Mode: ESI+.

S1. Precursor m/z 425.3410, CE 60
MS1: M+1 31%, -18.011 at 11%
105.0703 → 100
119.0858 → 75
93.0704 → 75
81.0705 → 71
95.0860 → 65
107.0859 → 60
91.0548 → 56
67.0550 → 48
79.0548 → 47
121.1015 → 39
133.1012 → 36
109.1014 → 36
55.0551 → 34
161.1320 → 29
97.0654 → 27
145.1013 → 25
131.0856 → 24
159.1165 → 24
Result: Assigned ions: 119.0858 C9H11+, 105.0703 C8H9+, 93.0704 C7H9+. Ion formula C29H45O2+; adduct and structure open. (p = 0.99). RT 8.3 min.

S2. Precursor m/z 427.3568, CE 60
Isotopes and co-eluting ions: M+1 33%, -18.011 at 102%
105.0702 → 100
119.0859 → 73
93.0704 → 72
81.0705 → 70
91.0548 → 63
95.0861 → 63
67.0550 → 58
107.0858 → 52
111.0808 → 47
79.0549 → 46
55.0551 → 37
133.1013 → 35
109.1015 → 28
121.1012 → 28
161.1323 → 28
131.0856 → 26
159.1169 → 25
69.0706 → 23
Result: Main product ions: 119.0859 C9H11+, 105.0702 C8H9+, 93.0704 C7H9+, 81.0705 C6H9+. Level 3: related to the [M+H-2H2O]+ ion of Protopanaxadiol, CC(C)=CCCC(C)(O)C1CCC2(C)C1C(O)CC1C3(C)CCC(O)C(C)(C)C3CCC12C, with +O -CH2 (+1.9793 Da). Ion formula C29H47O2+. Treat the relationship as a lead only. RT 8.5 min.

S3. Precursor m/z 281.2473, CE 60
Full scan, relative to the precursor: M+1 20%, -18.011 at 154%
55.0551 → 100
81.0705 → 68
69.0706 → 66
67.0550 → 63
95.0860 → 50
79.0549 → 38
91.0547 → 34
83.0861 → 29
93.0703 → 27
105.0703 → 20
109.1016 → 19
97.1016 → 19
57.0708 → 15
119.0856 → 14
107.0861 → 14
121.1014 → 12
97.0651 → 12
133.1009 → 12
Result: Fragment formulas: 81.0705 C6H9+, 69.0706 C5H9+, 55.0551 C4H7+. [M+H]+ of FA 18:2, C18H32O2; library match, given at the level the spectrum supports. Alternative with the same formula: Chaulmoogric Acid. RT 8.4 min.

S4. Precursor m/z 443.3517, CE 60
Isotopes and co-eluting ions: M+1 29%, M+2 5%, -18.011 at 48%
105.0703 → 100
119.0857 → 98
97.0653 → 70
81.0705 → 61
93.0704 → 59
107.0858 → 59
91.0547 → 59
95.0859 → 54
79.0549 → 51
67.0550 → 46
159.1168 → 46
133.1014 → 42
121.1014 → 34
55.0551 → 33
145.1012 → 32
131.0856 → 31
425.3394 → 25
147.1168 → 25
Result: Fragments: 119.0857 C9H11+, 107.0858 C8H11+, 105.0703 C8H9+, 97.0653 C6H9O+, 93.0704 C7H9+, 81.0705 C6H9+. Ion formula C29H47O3+; adduct and structure open. (p = 1.00). RT 8.2 min.

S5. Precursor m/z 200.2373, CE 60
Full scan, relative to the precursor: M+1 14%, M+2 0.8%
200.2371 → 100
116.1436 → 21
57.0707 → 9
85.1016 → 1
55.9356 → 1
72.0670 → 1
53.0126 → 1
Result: Fragment formulas: 116.1436 C7H18N+, 57.0707 C4H9+. Ion formula C13H30N+; adduct and structure open. Class: Organonitrogen compounds. (p = 1.00). RT 8.7 min.

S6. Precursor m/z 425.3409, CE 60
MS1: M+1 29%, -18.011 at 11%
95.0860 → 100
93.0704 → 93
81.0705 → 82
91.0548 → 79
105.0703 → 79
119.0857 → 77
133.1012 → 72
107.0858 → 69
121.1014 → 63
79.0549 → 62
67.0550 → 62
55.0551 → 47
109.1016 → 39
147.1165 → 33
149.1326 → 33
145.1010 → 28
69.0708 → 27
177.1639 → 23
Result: Assigned ions: 119.0857 C9H11+, 105.0703 C8H9+, 95.0860 C7H11+, 93.0704 C7H9+, 91.0548 C7H7+, 81.0705 C6H9+. Ion formula C29H45O2+; adduct and structure open. (p = 0.99). RT 8.7 min.

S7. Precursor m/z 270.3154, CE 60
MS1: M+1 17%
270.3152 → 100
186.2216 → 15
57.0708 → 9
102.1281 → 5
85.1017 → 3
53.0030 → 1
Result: Ion formula C18H40N+; adduct and structure open. Class: Organonitrogen compounds. (p = 1.00). RT 8.4 min.

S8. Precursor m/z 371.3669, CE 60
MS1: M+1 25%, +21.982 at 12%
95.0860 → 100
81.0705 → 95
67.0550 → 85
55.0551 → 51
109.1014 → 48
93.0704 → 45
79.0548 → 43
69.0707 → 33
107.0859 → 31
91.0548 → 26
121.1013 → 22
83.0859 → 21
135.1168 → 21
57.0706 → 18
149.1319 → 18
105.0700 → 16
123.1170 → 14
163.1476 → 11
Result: Main product ions: 109.1014 C8H13+, 95.0860 C7H11+, 93.0704 C7H9+, 81.0705 C6H9+, 67.0550 C5H7+, 55.0551 C4H7+. Ion formula C27H47+; adduct and structure open. (p = 0.90). RT 8.8 min.

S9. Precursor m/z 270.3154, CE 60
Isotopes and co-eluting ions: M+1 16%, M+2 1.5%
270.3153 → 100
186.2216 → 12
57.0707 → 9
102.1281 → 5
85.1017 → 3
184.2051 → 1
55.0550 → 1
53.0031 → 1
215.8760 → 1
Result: Fragments: 186.2216 C12H28N+, 102.1281 C6H16N+, 85.1017 C6H13+, 57.0707 C4H9+, 55.0550 C4H7+. Ion formula C18H40N+; adduct and structure open. (p = 1.00). RT 8.2 min.

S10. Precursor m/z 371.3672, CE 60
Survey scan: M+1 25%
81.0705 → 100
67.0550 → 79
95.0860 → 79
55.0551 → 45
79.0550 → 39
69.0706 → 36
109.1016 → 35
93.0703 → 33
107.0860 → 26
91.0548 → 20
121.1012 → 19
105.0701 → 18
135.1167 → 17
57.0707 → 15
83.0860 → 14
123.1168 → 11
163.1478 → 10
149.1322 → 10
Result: Fragment formulas: 95.0860 C7H11+, 81.0705 C6H9+, 79.0550 C6H7+, 69.0706 C5H9+, 67.0550 C5H7+, 55.0551 C4H7+. Ion formula C27H47+; adduct and structure open. (p = 0.90). RT 8.5 min.

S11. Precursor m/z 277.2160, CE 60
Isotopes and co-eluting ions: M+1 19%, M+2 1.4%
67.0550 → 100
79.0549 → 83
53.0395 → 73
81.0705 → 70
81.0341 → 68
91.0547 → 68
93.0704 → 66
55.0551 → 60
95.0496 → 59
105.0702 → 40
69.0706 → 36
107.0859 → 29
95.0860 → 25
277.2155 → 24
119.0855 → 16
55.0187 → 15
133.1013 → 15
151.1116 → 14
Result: Assigned ions: 81.0705 C6H9+, 79.0549 C6H7+, 67.0550 C5H7+, 53.0395 C4H5+. Ion formula C18H29O2+; adduct and structure open. (p = 1.00). RT 8.5 min.

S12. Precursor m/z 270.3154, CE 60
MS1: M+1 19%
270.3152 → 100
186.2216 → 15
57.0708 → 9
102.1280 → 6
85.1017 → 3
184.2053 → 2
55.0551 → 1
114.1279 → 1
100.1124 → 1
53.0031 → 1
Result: Fragments: 186.2216 C12H28N+, 57.0708 C4H9+. Ion formula C18H40N+; adduct and structure open. Class: Organonitrogen compounds. (p = 1.00). RT 8.6 min.

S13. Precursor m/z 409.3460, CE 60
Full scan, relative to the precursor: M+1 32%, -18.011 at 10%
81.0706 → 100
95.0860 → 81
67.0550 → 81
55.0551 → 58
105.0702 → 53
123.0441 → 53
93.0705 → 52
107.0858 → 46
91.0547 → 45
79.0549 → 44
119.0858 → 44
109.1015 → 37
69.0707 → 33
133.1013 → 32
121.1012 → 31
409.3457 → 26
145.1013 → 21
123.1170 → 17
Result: Main product ions: 105.0702 C8H9+, 95.0860 C7H11+, 93.0705 C7H9+, 81.0706 C6H9+, 67.0550 C5H7+, 55.0551 C4H7+. Ion formula C29H45O+; adduct and structure open. (p = 0.99). RT 8.8 min.

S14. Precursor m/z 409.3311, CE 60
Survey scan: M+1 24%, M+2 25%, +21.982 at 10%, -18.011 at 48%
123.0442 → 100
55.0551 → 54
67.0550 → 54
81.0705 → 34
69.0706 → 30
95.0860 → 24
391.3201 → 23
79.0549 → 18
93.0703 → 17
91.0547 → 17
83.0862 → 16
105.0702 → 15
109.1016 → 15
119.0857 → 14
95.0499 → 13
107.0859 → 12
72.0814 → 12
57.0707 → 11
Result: Fragment formulas: 123.0442 C7H7O2+, 55.0551 C4H7+. C25H45O4+; most likely C25H44O4 as [M+H]+. No structure assigned. Class: Fatty Acyls. (p = 0.99). RT 8.6 min.

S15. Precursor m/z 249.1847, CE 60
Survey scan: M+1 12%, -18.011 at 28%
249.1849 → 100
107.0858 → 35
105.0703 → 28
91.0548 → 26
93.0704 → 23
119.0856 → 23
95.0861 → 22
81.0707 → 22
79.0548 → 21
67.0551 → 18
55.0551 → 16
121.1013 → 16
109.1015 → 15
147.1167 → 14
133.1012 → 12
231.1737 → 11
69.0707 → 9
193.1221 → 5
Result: Fragments: 107.0858 C8H11+, 105.0703 C8H9+. Ion formula C16H25O2+; adduct and structure open. (p = 1.00). RT 8.7 min.

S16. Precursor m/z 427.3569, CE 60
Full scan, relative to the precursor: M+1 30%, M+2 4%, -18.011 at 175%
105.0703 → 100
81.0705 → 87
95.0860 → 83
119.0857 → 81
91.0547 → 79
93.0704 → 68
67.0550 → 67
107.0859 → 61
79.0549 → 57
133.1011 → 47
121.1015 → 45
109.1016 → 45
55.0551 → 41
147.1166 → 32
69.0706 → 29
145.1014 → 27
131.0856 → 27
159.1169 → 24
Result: Fragments: 119.0857 C9H11+, 105.0703 C8H9+, 95.0860 C7H11+, 81.0705 C6H9+. Ion formula C29H47O2+; adduct and structure open. (p = 0.99). RT 8.7 min.

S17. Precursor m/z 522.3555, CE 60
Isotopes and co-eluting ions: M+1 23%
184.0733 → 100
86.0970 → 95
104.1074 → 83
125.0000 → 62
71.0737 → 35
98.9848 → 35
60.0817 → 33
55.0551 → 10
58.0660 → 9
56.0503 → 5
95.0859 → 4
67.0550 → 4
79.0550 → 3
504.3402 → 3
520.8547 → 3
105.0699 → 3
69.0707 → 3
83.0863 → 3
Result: Assigned ions: 184.0733 C5H15NO4P+, 125.0000 C2H6O4P+, 104.1074 C5H14NO+, 98.9848 H4O4P+, 86.0970 C5H12N+, 60.0817 C3H10N+. lysophosphatidylcholine; LPC 18:1; C26H52NO7P; [M+H]+. The chain is known only by its carbons and double bonds. RT 8.2 min.

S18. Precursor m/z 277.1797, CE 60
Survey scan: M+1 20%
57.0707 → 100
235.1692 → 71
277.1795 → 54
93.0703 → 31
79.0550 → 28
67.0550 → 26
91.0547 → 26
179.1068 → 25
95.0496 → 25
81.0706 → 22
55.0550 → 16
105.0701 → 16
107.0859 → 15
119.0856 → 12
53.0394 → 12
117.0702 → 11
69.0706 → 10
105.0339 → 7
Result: Assigned ions: 93.0703 C7H9+, 79.0550 C6H7+, 57.0707 C4H9+. Ion formula C17H25O3+; adduct and structure open. (p = 1.00). RT 8.7 min.

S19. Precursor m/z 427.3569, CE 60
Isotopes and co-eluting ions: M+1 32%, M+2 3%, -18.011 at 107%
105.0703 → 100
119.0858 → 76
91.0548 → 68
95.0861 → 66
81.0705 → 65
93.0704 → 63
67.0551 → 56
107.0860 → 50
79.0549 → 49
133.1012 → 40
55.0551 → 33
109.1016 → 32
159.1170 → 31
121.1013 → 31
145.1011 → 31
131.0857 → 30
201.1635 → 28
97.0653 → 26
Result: Fragments: 119.0858 C9H11+, 105.0703 C8H9+, 95.0861 C7H11+, 93.0704 C7H9+, 91.0548 C7H7+, 81.0705 C6H9+. Ion formula C29H47O2+; adduct and structure open. Class: Prenol lipids. (p = 0.99). RT 8.2 min.

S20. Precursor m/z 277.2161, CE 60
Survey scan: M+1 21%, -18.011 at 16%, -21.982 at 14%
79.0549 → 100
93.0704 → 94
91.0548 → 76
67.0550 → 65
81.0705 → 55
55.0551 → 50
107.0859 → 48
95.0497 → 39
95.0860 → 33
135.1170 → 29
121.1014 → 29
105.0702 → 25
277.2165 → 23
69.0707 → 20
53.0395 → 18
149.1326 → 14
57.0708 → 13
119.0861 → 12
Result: Main product ions: 93.0704 C7H9+, 91.0548 C7H7+, 81.0705 C6H9+, 79.0549 C6H7+, 67.0550 C5H7+, 55.0551 C4H7+. Ion formula C18H29O2+; adduct and structure open. (p = 1.00). RT 8.3 min.

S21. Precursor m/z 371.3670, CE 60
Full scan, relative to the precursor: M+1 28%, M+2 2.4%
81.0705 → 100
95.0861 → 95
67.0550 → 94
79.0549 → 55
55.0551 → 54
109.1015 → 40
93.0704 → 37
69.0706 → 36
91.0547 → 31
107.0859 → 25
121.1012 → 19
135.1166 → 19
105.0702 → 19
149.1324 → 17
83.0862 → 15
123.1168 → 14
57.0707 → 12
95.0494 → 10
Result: Main product ions: 109.1015 C8H13+, 95.0861 C7H11+, 81.0705 C6H9+, 79.0549 C6H7+, 67.0550 C5H7+, 55.0551 C4H7+. Ion formula C27H47+; adduct and structure open. (p = 0.90). RT 8.3 min.

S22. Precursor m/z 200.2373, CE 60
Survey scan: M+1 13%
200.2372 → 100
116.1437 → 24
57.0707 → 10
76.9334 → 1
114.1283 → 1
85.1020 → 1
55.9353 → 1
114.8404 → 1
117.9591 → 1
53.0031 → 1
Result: Peaks explained: 116.1437 C7H18N+, 57.0707 C4H9+. Ion formula C13H30N+; adduct and structure open. (p = 1.00). RT 8.3 min.

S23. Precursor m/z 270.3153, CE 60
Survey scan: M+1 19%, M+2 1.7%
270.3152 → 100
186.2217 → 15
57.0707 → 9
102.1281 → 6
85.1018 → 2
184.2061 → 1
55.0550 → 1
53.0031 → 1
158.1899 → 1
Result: Fragments: 186.2217 C12H28N+, 184.2061 C12H26N+, 102.1281 C6H16N+, 85.1018 C6H13+, 57.0707 C4H9+, 55.0550 C4H7+. Ion formula C18H40N+; adduct and structure open. Class: Organonitrogen compounds. (p = 1.00). RT 8.7 min.

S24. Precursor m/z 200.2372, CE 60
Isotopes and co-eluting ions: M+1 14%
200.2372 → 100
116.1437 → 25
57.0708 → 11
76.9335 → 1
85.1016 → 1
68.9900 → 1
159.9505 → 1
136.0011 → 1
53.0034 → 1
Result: Assigned ions: 116.1437 C7H18N+, 85.1016 C6H13+, 57.0708 C4H9+. Ion formula C13H30N+; adduct and structure open. (p = 1.00). RT 8.5 min.

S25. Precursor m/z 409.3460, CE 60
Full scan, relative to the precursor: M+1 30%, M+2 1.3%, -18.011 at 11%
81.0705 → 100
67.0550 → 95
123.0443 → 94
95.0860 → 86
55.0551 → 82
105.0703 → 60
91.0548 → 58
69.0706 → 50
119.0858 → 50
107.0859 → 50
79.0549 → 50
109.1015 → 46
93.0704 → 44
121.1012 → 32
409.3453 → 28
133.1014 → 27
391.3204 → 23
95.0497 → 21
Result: Main product ions: 81.0705 C6H9+, 67.0550 C5H7+. Ion formula C29H45O+; adduct and structure open. (p = 0.99). RT 8.6 min.

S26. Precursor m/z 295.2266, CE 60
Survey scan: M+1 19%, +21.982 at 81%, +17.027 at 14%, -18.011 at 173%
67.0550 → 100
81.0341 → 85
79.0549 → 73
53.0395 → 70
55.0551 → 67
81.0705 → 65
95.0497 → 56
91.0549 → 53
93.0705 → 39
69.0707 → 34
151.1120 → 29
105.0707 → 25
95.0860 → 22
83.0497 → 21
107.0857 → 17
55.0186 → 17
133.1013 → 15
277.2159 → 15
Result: Main product ions: 81.0341 C5H5O+, 79.0549 C6H7+, 67.0550 C5H7+. C18H31O3+; most likely C18H30O3 as [M+H]+. No structure assigned. (p = 0.98). RT 8.5 min.

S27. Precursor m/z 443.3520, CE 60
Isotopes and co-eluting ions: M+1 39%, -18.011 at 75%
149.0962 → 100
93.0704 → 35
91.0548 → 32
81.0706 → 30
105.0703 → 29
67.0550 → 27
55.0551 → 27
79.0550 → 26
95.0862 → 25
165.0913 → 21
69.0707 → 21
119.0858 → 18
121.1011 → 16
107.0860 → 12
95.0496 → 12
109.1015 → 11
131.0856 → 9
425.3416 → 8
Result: Main product ions: 149.0962 C10H13O+, 93.0704 C7H9+. Ion formula C29H47O3+; adduct and structure open. (p = 1.00). RT 8.6 min.

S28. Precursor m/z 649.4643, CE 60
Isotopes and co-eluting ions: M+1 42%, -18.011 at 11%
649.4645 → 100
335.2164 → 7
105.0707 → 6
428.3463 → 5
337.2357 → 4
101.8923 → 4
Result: Unknown. RT 8.7 min.

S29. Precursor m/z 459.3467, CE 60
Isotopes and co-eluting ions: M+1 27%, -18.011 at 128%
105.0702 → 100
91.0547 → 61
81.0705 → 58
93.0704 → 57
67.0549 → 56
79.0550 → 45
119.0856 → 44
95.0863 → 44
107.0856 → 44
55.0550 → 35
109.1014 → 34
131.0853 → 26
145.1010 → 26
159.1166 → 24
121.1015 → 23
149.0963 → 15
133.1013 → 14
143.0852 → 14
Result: Peaks explained: 105.0702 C8H9+, 91.0547 C7H7+, 81.0705 C6H9+. C29H47O4+; most likely C29H46O4 as [M+H]+. No structure assigned. (p = 0.87). RT 8.5 min.

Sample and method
Source: Rattus norvegicus
Acquired on: Thermo Q Exactive Orbitrap
Preparation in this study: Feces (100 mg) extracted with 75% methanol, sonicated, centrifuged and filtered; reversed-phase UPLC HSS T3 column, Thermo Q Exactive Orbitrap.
Run details: material: feces; health: CCl4-induced liver fibrosis; time: 2 weeks; dose: 0.315 g/kg body weight; treatment: Rhododendron molle extract
Dataset: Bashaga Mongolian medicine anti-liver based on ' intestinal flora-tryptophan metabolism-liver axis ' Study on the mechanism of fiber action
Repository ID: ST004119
